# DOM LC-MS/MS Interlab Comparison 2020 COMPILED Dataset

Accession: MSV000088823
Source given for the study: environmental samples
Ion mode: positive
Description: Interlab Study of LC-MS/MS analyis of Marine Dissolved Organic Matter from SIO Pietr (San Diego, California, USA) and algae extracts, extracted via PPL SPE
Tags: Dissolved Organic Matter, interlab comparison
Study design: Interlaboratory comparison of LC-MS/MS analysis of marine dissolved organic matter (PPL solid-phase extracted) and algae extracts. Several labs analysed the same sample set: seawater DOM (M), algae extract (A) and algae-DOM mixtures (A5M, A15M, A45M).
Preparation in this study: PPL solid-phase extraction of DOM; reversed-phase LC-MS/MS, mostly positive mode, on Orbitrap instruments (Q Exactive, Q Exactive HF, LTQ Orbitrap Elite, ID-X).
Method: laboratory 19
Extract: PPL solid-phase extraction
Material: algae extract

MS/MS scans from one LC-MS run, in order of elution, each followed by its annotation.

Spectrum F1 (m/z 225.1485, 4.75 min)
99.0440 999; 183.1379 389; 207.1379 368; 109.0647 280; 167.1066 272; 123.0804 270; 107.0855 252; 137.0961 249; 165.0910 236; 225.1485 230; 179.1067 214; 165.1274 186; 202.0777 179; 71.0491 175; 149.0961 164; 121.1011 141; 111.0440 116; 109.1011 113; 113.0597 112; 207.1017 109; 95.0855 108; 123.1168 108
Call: C13H21O3+; most likely C13H20O3 as [M+H]+. No structure assigned. Estimated probability 0.82.
Annotated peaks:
71.0491 = C4H7O+
95.0855 = C7H11+
99.0440 = C5H7O2+
107.0855 = C8H11+
109.0647 = C7H9O+
109.1011 = C8H13+
111.0440 = C6H7O2+
113.0597 = C6H9O2+
149.0961 = C10H13O+
165.0910 = C10H13O2+
165.1274 = C11H17O+
167.1066 = C10H15O2+
179.1067 = C11H15O2+
183.1379 = C11H19O2+
207.1379 = C13H19O2+
225.1485 = precursor

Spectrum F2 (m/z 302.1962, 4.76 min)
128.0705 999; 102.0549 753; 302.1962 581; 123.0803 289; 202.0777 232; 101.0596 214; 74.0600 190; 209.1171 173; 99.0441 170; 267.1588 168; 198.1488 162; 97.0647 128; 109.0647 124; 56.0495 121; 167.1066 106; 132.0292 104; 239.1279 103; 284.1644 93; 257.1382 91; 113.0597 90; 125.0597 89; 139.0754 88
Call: The ion is C15H28NO5+. Estimated probability 0.94.
Annotated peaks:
97.0647 = C6H9O+
99.0441 = C5H7O2+
101.0596 = C5H9O2+
109.0647 = C7H9O+
113.0597 = C6H9O2+
125.0597 = C7H9O2+
139.0754 = C8H11O2+
167.1066 = C10H15O2+
198.1488 = C11H20NO2+
209.1171 = C12H17O3+
239.1279 = C13H19O4+
257.1382 = C13H21O5+
267.1588 = C15H23O4+
302.1962 = precursor

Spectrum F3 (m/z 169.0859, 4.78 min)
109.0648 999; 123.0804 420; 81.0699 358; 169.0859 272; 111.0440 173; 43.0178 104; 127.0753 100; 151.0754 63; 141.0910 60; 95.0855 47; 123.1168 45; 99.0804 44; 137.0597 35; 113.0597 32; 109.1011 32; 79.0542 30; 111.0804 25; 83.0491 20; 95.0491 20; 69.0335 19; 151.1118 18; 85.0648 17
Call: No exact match. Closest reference: Vanylglycol, COc1cc(C(O)CO)ccc1O ([M+H-H2O]+ 167.0703), shifted by +2.0157 (+H2). That gives C9H13O3+. The formula is firmer than the structure.
Annotated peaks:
79.0542 = C6H7+
81.0699 = C6H9+
83.0491 = C5H7O+
95.0491 = C6H7O+
109.0648 = C7H9O+
111.0440 = C6H7O2+
113.0597 = C6H9O2+
127.0753 = C7H11O2+
137.0597 = C8H9O2+
151.0754 = C9H11O2+
169.0859 = precursor

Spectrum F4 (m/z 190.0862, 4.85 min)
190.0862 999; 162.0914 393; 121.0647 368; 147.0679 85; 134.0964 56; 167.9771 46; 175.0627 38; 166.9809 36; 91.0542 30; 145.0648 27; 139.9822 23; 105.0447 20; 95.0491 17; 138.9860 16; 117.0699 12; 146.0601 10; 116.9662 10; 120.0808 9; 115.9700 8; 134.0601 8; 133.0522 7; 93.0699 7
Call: The ion is C11H12NO2+. Estimated probability 1.00.
Annotated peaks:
91.0542 = C7H7+
95.0491 = C6H7O+
121.0647 = C8H9O+
134.0964 = C9H12N+
145.0648 = C10H9O+
147.0679 = C9H9NO+•
162.0914 = C10H12NO+
190.0862 = precursor

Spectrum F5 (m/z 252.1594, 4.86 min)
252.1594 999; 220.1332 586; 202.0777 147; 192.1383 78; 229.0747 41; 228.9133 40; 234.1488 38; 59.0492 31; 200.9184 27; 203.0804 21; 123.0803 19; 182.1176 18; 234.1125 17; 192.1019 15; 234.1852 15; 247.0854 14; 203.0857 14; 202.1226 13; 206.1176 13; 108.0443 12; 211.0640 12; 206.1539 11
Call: C14H22NO3+; most likely C14H21NO3 as [M+H]+. No structure assigned. Estimated probability 0.92.
Possible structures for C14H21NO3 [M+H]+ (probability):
COC(=O)CCCCCCCc1ccc(O)cn1 (in silico): 0.10
something else: 0.90
Annotated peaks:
59.0492 = C3H7O+
192.1383 = C12H18NO+
220.1332 = C13H18NO2+
234.1488 = C14H20NO2+
252.1594 = precursor
